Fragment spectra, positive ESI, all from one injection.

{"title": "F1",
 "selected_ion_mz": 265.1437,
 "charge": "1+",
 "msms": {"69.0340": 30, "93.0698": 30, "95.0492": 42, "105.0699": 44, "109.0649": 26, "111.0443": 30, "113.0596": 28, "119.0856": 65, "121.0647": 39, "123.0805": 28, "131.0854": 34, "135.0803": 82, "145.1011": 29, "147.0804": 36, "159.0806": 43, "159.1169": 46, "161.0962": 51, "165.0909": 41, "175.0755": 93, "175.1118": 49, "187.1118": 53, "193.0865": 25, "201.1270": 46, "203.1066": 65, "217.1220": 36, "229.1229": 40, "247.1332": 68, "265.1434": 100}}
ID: Ion formula C15H21O4+; adduct and structure open. Estimated probability 1.00. Observed at 6.0 min. CE 30.
Annotated peaks: m/z 265.1434 precursor | m/z 247.1332 C15H19O3+ | m/z 229.1229 C15H17O2+ | m/z 217.1220 C14H17O2+ | m/z 203.1066 C13H15O2+ | m/z 201.1270 C14H17O+ | m/z 193.0865 C11H13O3+ | m/z 187.1118 C13H15O+ | m/z 175.1118 C12H15O+ | m/z 175.0755 C11H11O2+ | m/z 165.0909 C10H13O2+ | m/z 161.0962 C11H13O+ | m/z 159.1169 C12H15+ | m/z 159.0806 C11H11O+ | m/z 147.0804 C10H11O+ | m/z 145.1011 C11H13+ | m/z 135.0803 C9H11O+ | m/z 131.0854 C10H11+ | m/z 123.0805 C8H11O+ | m/z 121.0647 C8H9O+ | m/z 119.0856 C9H11+ | m/z 113.0596 C6H9O2+ | m/z 111.0443 C6H7O2+ | m/z 109.0649 C7H9O+ | m/z 105.0699 C8H9+ | m/z 95.0492 C6H7O+ | m/z 93.0698 C7H9+ | m/z 69.0340 C4H5O+

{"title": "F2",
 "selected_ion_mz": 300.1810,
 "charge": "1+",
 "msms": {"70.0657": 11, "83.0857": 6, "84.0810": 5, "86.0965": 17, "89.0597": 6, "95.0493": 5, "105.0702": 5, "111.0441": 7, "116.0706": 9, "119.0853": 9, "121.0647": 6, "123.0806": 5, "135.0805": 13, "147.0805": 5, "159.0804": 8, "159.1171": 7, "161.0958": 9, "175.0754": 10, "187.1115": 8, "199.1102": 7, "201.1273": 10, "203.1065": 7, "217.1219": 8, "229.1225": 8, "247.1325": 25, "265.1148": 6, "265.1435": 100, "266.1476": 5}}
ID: Ion C15H26NO5+, likely [M+NH4]+ of C15H22O5; structure open. Estimated probability 0.95. Observed at 6.0 min. CE 30.
Annotated peaks: m/z 265.1435 C15H21O4+ | m/z 247.1325 C15H19O3+ | m/z 229.1225 C15H17O2+ | m/z 217.1219 C14H17O2+ | m/z 203.1065 C13H15O2+ | m/z 201.1273 C14H17O+ | m/z 187.1115 C13H15O+ | m/z 161.0958 C11H13O+ | m/z 159.1171 C12H15+ | m/z 159.0804 C11H11O+ | m/z 147.0805 C10H11O+ | m/z 135.0805 C9H11O+ | m/z 123.0806 C8H11O+ | m/z 121.0647 C8H9O+ | m/z 119.0853 C9H11+ | m/z 111.0441 C6H7O2+ | m/z 105.0702 C8H9+ | m/z 95.0493 C6H7O+ | m/z 89.0597 C4H9O2+ | m/z 83.0857 C6H11+

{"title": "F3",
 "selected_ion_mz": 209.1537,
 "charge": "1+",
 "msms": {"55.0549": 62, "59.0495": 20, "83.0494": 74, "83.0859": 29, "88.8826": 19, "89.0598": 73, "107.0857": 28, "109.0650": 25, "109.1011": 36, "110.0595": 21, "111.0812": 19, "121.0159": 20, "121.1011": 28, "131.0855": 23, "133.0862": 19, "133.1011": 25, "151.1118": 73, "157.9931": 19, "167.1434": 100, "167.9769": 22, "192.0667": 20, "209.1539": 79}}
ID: Ion C13H21O2+, likely [M+H]+ of C13H20O2; structure open. Estimated probability 0.97. Observed at 6.0 min. CE 30.
Annotated peaks: m/z 209.1539 precursor | m/z 167.1434 C11H19O+ | m/z 151.1118 C10H15O+ | m/z 131.0855 C10H11+ | m/z 121.1011 C9H13+ | m/z 111.0812 C7H11O+ | m/z 109.1011 C8H13+ | m/z 109.0650 C7H9O+ | m/z 107.0857 C8H11+ | m/z 83.0859 C6H11+ | m/z 83.0494 C5H7O+ | m/z 59.0495 C3H7O+ | m/z 55.0549 C4H7+
Structure candidates for C13H20O2 [M+H]+, most likely first: CC(=O)C=CC12OC1(C)CCCC2(C)C (30%) | 6,10-dimethylundeca-5,9-diene-2,8-dione, CC(=O)CCC=C(C)CC(=O)C=C(C)C (11%) | hydroxy-beta-ionone, CC(=O)C=CC1=C(C)CC(O)CC1(C)C (10%) | none of these (49%)

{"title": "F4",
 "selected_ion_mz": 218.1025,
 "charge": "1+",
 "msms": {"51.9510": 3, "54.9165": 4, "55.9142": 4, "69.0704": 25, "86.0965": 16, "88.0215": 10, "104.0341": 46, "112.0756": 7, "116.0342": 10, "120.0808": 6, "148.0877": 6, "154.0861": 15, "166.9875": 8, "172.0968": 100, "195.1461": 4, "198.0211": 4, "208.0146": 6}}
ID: Ion C9H16NO5+, likely [M+H]+ of C9H15NO5; structure open. Estimated probability 0.97. Observed at 6.1 min. CE 30.
Annotated peaks: m/z 172.0968 C8H14NO3+ | m/z 154.0861 C8H12NO2+ | m/z 120.0808 C8H10N+ | m/z 116.0342 C4H6NO3+ | m/z 112.0756 C6H10NO+ | m/z 104.0341 C3H6NO3+ | m/z 86.0965 C5H12N+ | m/z 69.0704 C5H9+
Structure candidates for C9H15NO5 [M+H]+, most likely first: 2-[(2-carboxyacetyl)amino]-3-methylpentanoic acid, CCC(C)C(NC(=O)CC(=O)O)C(=O)O (in silico) (19%) | none of these (81%)

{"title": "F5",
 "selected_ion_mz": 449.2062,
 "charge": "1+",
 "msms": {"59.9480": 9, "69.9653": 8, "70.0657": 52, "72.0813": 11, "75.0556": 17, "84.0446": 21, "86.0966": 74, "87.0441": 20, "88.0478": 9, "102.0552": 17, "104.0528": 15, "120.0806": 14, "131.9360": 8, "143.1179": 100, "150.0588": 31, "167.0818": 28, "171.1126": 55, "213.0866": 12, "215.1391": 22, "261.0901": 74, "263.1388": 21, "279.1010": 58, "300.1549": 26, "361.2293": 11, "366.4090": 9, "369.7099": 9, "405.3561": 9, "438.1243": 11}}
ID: Ion C18H33N4O7S+, likely [M+H]+ of C18H32N4O7S; structure open. Class: Polypeptides. Estimated probability 0.93. Observed at 6.1 min. CE 30.
Annotated peaks: m/z 300.1549 C13H22N3O5+ | m/z 279.1010 C10H19N2O5S+ | m/z 263.1388 C14H19N2O3+ | m/z 261.0901 C10H17N2O4S+ | m/z 215.1391 C10H19N2O3+ | m/z 213.0866 C9H13N2O4+ | m/z 171.1126 C8H15N2O2+ | m/z 167.0818 C8H11N2O2+ | m/z 150.0588 C5H12NO2S+ | m/z 143.1179 C7H15N2O+ | m/z 120.0806 C8H10N+ | m/z 104.0528 C4H10NS+ | m/z 102.0552 C4H8NO2+ | m/z 87.0441 C4H7O2+ | m/z 86.0966 C5H12N+ | m/z 84.0446 C4H6NO+ | m/z 75.0556 C2H7N2O+ | m/z 72.0813 C4H10N+ | m/z 70.0657 C4H8N+
Structure candidates for C18H32N4O7S [M+H]+, most likely first: CCC(C)C(NC(=O)CN)C(=O)NC(CCC(=O)O)C(=O)NC(CCSC)C(=O)O (in silico) (14%) | none of these (86%)

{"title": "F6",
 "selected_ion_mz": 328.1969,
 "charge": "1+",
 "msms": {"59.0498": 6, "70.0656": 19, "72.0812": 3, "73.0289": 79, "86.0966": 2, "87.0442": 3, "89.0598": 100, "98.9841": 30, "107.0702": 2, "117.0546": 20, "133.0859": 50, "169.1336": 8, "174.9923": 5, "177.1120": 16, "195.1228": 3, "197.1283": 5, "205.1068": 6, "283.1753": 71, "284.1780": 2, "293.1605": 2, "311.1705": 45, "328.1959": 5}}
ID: Ion formula C13H30NO8+; adduct and structure open. Estimated probability 0.97. Observed at 6.1 min. CE 30.
Annotated peaks: m/z 328.1959 precursor | m/z 311.1705 C13H27O8+ | m/z 283.1753 C12H27O7+ | m/z 177.1120 C8H17O4+ | m/z 117.0546 C5H9O3+ | m/z 89.0598 C4H9O2+ | m/z 73.0289 C3H5O2+ | m/z 59.0498 C3H7O+

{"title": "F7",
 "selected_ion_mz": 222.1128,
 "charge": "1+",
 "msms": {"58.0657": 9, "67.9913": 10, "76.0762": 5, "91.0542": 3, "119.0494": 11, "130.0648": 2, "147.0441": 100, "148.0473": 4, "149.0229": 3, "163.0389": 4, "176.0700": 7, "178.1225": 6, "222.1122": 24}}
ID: Ion formula C12H16NO3+; adduct and structure open. Estimated probability 0.99. Observed at 6.1 min. CE 30.
Annotated peaks: m/z 222.1122 precursor | m/z 178.1225 C11H16NO+ | m/z 176.0700 C10H10NO2+ | m/z 147.0441 C9H7O2+ | m/z 119.0494 C8H7O+ | m/z 76.0762 C3H10NO+ | m/z 58.0657 C3H8N+
Structure candidates for C12H16NO3 [M]+, most likely first: C[N+](C)(C)OC(=O)C=Cc1ccc(O)cc1 (in silico) (15%) | none of these (85%)

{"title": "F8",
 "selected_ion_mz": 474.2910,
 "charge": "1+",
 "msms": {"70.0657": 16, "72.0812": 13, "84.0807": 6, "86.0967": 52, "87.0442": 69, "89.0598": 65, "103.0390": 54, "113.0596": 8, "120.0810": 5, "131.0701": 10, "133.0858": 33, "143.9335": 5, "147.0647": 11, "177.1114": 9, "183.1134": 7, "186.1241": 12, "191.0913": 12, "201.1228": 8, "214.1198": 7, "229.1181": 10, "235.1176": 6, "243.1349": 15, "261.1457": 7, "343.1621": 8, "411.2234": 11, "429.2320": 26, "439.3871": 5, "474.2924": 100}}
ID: Ion formula C20H44NO11+; adduct and structure open. Estimated probability 0.96. Observed at 6.1 min. CE 30.
Annotated peaks: m/z 474.2924 precursor | m/z 429.2320 C18H37O11+ | m/z 411.2234 C18H35O10+ | m/z 235.1176 C10H19O6+ | m/z 191.0913 C8H15O5+ | m/z 177.1114 C8H17O4+ | m/z 147.0647 C6H11O4+ | m/z 131.0701 C6H11O3+ | m/z 113.0596 C6H9O2+ | m/z 103.0390 C4H7O3+ | m/z 89.0598 C4H9O2+ | m/z 87.0442 C4H7O2+

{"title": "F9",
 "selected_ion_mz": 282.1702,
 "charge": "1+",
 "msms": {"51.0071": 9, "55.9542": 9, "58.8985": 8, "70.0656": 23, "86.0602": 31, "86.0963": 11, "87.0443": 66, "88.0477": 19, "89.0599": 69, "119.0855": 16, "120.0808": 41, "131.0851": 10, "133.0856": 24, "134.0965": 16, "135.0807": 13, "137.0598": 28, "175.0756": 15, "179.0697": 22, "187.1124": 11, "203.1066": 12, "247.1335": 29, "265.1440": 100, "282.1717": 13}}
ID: No annotation. Observed at 6.1 min. CE 30.

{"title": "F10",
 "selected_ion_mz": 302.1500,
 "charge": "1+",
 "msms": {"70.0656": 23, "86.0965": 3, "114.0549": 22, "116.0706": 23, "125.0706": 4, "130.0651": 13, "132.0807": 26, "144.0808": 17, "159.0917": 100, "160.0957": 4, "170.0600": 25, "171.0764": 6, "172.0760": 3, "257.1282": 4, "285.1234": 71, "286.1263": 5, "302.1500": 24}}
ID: Formula C16H19N3O3, ion [M+H]+. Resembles trp-pro (NC(Cc1c[nH]c2ccccc12)C(=O)N1CCCC1C(=O)O) but not peak for peak; possibly an isomer. Belongs to Carboxylic acids and derivatives. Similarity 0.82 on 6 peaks. Observed at 6.2 min. CE 30.
Annotated peaks: m/z 302.1500 precursor | m/z 285.1234 C16H17N2O3+ | m/z 257.1282 C15H17N2O2+ | m/z 170.0600 C11H8NO+ | m/z 159.0917 C10H11N2+ | m/z 144.0808 C10H10N+ | m/z 132.0807 C9H10N+

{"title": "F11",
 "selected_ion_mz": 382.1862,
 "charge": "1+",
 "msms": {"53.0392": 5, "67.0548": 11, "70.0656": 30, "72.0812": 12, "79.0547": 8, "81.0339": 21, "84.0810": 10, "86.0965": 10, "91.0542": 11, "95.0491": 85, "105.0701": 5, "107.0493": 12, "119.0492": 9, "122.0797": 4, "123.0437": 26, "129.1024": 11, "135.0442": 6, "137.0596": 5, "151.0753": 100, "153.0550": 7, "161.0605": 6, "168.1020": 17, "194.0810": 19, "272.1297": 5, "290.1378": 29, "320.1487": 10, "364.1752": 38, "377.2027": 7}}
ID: Ion C19H28NO7+, likely [M+H]+ of C19H27NO7; structure open. Estimated probability 0.82. Observed at 6.2 min. CE 30.
Annotated peaks: m/z 364.1752 C19H26NO6+ | m/z 320.1487 C17H22NO5+ | m/z 290.1378 C16H20NO4+ | m/z 194.0810 C10H12NO3+ | m/z 168.1020 C9H14NO2+ | m/z 161.0605 C10H9O2+ | m/z 153.0550 C8H9O3+ | m/z 151.0753 C9H11O2+ | m/z 137.0596 C8H9O2+ | m/z 135.0442 C8H7O2+ | m/z 123.0437 C7H7O2+ | m/z 119.0492 C8H7O+ | m/z 107.0493 C7H7O+ | m/z 105.0701 C8H9+ | m/z 95.0491 C6H7O+ | m/z 91.0542 C7H7+ | m/z 86.0965 C5H12N+ | m/z 84.0810 C5H10N+ | m/z 81.0339 C5H5O+ | m/z 79.0547 C6H7+ | m/z 72.0812 C4H10N+ | m/z 70.0656 C4H8N+ | m/z 67.0548 C5H7+ | m/z 53.0392 C4H5+

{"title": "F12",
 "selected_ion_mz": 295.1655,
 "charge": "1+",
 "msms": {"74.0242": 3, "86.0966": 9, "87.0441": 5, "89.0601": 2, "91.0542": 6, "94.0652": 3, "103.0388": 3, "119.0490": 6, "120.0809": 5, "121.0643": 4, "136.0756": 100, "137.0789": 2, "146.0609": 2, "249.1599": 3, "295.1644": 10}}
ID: [M+H]+ of C15H22N2O4: H-Tyr-Leu-OH, CC(C)CC(NC(=O)C(N)Cc1ccc(O)cc1)C(=O)O, or an isomer much like it. Class: Carboxylic acids and derivatives. Estimated probability 0.92. Observed at 6.2 min. CE 30.
Annotated peaks: m/z 295.1644 precursor | m/z 136.0756 C8H10NO+ | m/z 120.0809 C8H10N+ | m/z 119.0490 C8H7O+ | m/z 91.0542 C7H7+ | m/z 87.0441 C4H7O2+ | m/z 86.0966 C5H12N+
Structure candidates for C15H22N2O4 [M+H]+, most likely first: H-Tyr-Leu-OH, CC(C)CC(NC(=O)C(N)Cc1ccc(O)cc1)C(=O)O (39%) | H-Tyr-Ile-OH, CCC(C)C(NC(=O)C(N)Cc1ccc(O)cc1)C(=O)O (9%) | none of these (52%)

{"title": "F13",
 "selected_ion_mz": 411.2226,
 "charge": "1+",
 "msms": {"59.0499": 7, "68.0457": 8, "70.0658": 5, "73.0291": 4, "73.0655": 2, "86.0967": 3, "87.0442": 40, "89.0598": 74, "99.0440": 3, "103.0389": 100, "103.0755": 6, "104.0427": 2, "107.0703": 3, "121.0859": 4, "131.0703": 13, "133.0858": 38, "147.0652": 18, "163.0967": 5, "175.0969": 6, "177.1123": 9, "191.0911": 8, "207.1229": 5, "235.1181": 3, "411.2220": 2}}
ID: Ion C18H35O10+, likely [M+H]+ of C18H34O10; structure open. Estimated probability 0.91. Observed at 6.2 min. CE 30.
Annotated peaks: m/z 411.2220 precursor | m/z 207.1229 C9H19O5+ | m/z 191.0911 C8H15O5+ | m/z 177.1123 C8H17O4+ | m/z 175.0969 C8H15O4+ | m/z 163.0967 C7H15O4+ | m/z 147.0652 C6H11O4+ | m/z 131.0703 C6H11O3+ | m/z 103.0755 C5H11O2+ | m/z 103.0389 C4H7O3+ | m/z 89.0598 C4H9O2+ | m/z 87.0442 C4H7O2+ | m/z 73.0291 C3H5O2+ | m/z 59.0499 C3H7O+
Structure candidates for C18H34O10 [M+H]+, most likely first: O=C1COCCOCCOCCOCCOCCOCCOCCOCCO1 (in silico) (15%) | none of these (85%)

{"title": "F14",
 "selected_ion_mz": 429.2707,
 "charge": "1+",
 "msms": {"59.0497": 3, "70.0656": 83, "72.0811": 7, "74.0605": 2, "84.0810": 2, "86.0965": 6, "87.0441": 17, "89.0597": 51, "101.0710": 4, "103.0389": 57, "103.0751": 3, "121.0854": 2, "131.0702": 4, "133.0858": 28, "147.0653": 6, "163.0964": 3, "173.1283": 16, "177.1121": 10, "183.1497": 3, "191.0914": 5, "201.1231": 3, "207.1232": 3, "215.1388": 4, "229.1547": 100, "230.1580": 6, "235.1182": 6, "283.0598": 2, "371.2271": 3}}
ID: Ion C20H37N4O6+, likely [M+H]+ of C20H36N4O6; structure open. Estimated probability 0.99. Observed at 6.2 min. CE 30.
Annotated peaks: m/z 229.1547 C11H21N2O3+ | m/z 191.0914 C8H15O5+ | m/z 177.1121 C8H17O4+ | m/z 173.1283 C8H17N2O2+ | m/z 147.0653 C6H11O4+ | m/z 131.0702 C6H11O3+ | m/z 103.0389 C4H7O3+ | m/z 101.0710 C4H9N2O+ | m/z 89.0597 C4H9O2+ | m/z 87.0441 C4H7O2+ | m/z 86.0965 C5H12N+ | m/z 72.0811 C4H10N+ | m/z 70.0656 C4H8N+

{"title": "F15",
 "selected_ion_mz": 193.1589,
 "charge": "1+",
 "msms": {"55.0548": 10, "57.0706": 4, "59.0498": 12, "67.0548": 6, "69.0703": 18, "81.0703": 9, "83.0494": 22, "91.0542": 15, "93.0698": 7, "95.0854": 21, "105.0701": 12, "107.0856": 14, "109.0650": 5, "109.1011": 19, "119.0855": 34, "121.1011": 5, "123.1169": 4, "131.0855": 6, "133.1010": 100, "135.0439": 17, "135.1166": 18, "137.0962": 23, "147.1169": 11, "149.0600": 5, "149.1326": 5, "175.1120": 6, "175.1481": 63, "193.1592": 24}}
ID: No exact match. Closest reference: 12-Hydroxy lauric acid, O=C(O)CCCCCCCCCCCO ([M+H-2H2O]+ 181.1587), shifted by +12.0000 (+C). (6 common, 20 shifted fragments) That gives C13H21O+. The formula is firmer than the structure. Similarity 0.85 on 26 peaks. Observed at 6.2 min. CE 30.
Annotated peaks: m/z 193.1592 precursor | m/z 175.1481 C13H19+ | m/z 149.1326 C11H17+ | m/z 147.1169 C11H15+ | m/z 137.0962 C9H13O+ | m/z 135.1166 C10H15+ | m/z 123.1169 C9H15+ | m/z 121.1011 C9H13+ | m/z 119.0855 C9H11+ | m/z 109.1011 C8H13+ | m/z 109.0650 C7H9O+ | m/z 107.0856 C8H11+ | m/z 105.0701 C8H9+ | m/z 95.0854 C7H11+ | m/z 93.0698 C7H9+ | m/z 91.0542 C7H7+ | m/z 83.0494 C5H7O+ | m/z 81.0703 C6H9+ | m/z 69.0703 C5H9+ | m/z 67.0548 C5H7+ | m/z 59.0498 C3H7O+ | m/z 57.0706 C4H9+ | m/z 55.0548 C4H7+

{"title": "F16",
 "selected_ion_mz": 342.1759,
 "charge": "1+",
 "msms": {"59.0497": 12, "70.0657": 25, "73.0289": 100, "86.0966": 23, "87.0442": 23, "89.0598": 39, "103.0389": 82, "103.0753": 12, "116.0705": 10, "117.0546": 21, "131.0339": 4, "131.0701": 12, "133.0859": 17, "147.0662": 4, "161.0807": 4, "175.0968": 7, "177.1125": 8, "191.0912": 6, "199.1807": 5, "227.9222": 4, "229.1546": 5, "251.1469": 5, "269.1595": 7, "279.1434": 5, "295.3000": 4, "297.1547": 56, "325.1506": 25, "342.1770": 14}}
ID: Ion formula C13H28NO9+; adduct and structure open. Estimated probability 0.98. Observed at 6.2 min. CE 30.
Annotated peaks: m/z 342.1770 precursor | m/z 325.1506 C13H25O9+ | m/z 297.1547 C12H25O8+ | m/z 279.1434 C12H23O7+ | m/z 269.1595 C11H25O7+ | m/z 191.0912 C8H15O5+ | m/z 177.1125 C8H17O4+ | m/z 175.0968 C8H15O4+ | m/z 161.0807 C7H13O4+ | m/z 147.0662 C6H11O4+ | m/z 131.0701 C6H11O3+ | m/z 131.0339 C5H7O4+ | m/z 117.0546 C5H9O3+ | m/z 103.0753 C5H11O2+ | m/z 103.0389 C4H7O3+ | m/z 89.0598 C4H9O2+ | m/z 87.0442 C4H7O2+ | m/z 73.0289 C3H5O2+ | m/z 59.0497 C3H7O+

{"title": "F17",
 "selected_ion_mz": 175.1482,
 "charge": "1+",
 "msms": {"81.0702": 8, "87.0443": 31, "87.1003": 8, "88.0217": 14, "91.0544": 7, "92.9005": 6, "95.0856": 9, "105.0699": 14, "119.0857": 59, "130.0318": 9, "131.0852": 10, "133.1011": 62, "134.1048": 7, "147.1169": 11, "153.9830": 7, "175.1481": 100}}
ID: Ion formula C13H19+; adduct and structure open. Estimated probability 1.00. Observed at 6.2 min. CE 30.
Annotated peaks: m/z 175.1481 precursor | m/z 147.1169 C11H15+ | m/z 131.0852 C10H11+ | m/z 119.0857 C9H11+ | m/z 105.0699 C8H9+ | m/z 95.0856 C7H11+ | m/z 91.0544 C7H7+ | m/z 81.0702 C6H9+
Structure candidates for C13H20O [M+H-H2O]+, most likely first: 2,5,5-trimethyl-1,3,6,7-tetrahydronaphthalen-2-ol, CC1(O)CC=C2C(=CCCC2(C)C)C1 (12%) | CC1=CC2=CC(O)CC(C)(C)C2CC1 (in silico) (3%) | none of these (85%)

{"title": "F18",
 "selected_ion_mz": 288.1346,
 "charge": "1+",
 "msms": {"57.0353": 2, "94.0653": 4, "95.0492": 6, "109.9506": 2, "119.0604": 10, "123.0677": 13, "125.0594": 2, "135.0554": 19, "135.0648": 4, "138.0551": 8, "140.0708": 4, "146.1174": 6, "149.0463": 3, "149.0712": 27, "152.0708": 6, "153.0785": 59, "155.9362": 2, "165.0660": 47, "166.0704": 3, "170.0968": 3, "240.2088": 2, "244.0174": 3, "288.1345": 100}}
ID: Formula only (level 4): ion C15H18N3O3+; adduct uncertain. Observed at 6.2 min. CE 30.
Annotated peaks: m/z 288.1345 precursor | m/z 170.0968 C12H12N+ | m/z 165.0660 C8H9N2O2+ | m/z 153.0785 C8H11NO2+• | m/z 152.0708 C8H10NO2+ | m/z 149.0712 C8H9N2O+ | m/z 140.0708 C7H10NO2+ | m/z 138.0551 C7H8NO2+ | m/z 135.0554 C7H7N2O+ | m/z 123.0677 C7H9NO+• | m/z 119.0604 C7H7N2+ | m/z 95.0492 C6H7O+ | m/z 94.0653 C6H8N+

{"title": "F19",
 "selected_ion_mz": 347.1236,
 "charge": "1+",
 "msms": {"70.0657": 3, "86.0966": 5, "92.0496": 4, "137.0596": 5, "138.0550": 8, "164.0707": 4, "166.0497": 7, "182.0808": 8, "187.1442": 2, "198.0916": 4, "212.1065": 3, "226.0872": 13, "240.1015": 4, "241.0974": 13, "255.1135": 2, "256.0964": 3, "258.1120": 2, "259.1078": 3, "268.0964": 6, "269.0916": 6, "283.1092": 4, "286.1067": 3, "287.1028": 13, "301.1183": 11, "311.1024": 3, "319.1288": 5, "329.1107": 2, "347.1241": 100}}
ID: Ion C17H19N2O6+, likely [M+H]+ of C17H18N2O6; structure open. Estimated probability 0.79. Observed at 6.3 min. CE 30.
Annotated peaks: m/z 347.1241 precursor | m/z 319.1288 C16H19N2O5+ | m/z 311.1024 C17H15N2O4+ | m/z 301.1183 C16H17N2O4+ | m/z 287.1028 C15H15N2O4+ | m/z 286.1067 C16H16NO4+ | m/z 269.0916 C15H13N2O3+ | m/z 268.0964 C16H14NO3+ | m/z 259.1078 C14H15N2O3+ | m/z 258.1120 C15H16NO3+ | m/z 256.0964 C15H14NO3+ | m/z 255.1135 C15H15N2O2+ | m/z 241.0974 C14H13N2O2+ | m/z 240.1015 C15H14NO2+ | m/z 226.0872 C14H12NO2+ | m/z 212.1065 C14H14NO+ | m/z 198.0916 C13H12NO+ | m/z 182.0808 C9H12NO3+ | m/z 166.0497 C8H8NO3+ | m/z 164.0707 C9H10NO2+ | m/z 138.0550 C7H8NO2+ | m/z 137.0596 C8H9O2+ | m/z 92.0496 C6H6N+ | m/z 86.0966 C5H12N+ | m/z 70.0657 C4H8N+

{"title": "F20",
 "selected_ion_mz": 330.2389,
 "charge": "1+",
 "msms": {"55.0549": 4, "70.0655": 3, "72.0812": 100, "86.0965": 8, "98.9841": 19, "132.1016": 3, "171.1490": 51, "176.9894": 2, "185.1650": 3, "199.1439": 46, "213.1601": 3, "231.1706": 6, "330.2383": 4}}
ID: Ion C16H32N3O4+, likely [M+H]+ of C16H31N3O4; structure open. Estimated probability 0.99. Observed at 6.3 min. CE 30.
Annotated peaks: m/z 330.2383 precursor | m/z 231.1706 C11H23N2O3+ | m/z 199.1439 C10H19N2O2+ | m/z 171.1490 C9H19N2O+ | m/z 86.0965 C5H12N+ | m/z 72.0812 C4H10N+
Structure candidates for C16H31N3O4 [M+H]+, most likely first: Val-Val-Leu, CC(C)CC(NC(=O)C(NC(=O)C(N)C(C)C)C(C)C)C(=O)O (9%) | Val-Val-Ile, CCC(C)C(NC(=O)C(NC(=O)C(N)C(C)C)C(C)C)C(=O)O (8%) | none of these (83%)

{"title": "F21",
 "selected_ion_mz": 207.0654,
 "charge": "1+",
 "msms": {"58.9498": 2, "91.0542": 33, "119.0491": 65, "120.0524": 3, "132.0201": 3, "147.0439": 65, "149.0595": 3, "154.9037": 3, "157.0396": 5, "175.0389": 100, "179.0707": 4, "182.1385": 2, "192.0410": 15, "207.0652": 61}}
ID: Ion formula C11H11O4+; adduct and structure open. Class: Cinnamic acids and derivatives. Estimated probability 1.00. Observed at 6.3 min. CE 30.
Annotated peaks: m/z 207.0652 precursor | m/z 192.0410 C10H8O4+• | m/z 179.0707 C10H11O3+ | m/z 175.0389 C10H7O3+ | m/z 147.0439 C9H7O2+ | m/z 119.0491 C8H7O+ | m/z 91.0542 C7H7+

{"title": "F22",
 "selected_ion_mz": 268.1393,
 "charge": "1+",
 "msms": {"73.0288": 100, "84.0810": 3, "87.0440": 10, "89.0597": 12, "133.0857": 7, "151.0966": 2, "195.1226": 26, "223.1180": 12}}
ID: Ion formula C10H22NO7+; adduct and structure open. Class: Carboxylic acids and derivatives. Estimated probability 0.99. Observed at 6.4 min. CE 30.
Annotated peaks: m/z 223.1180 C9H19O6+ | m/z 195.1226 C8H19O5+ | m/z 89.0597 C4H9O2+ | m/z 87.0440 C4H7O2+ | m/z 73.0288 C3H5O2+

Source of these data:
Mass spectrometer: Thermo Scientific Q Exactive Plus
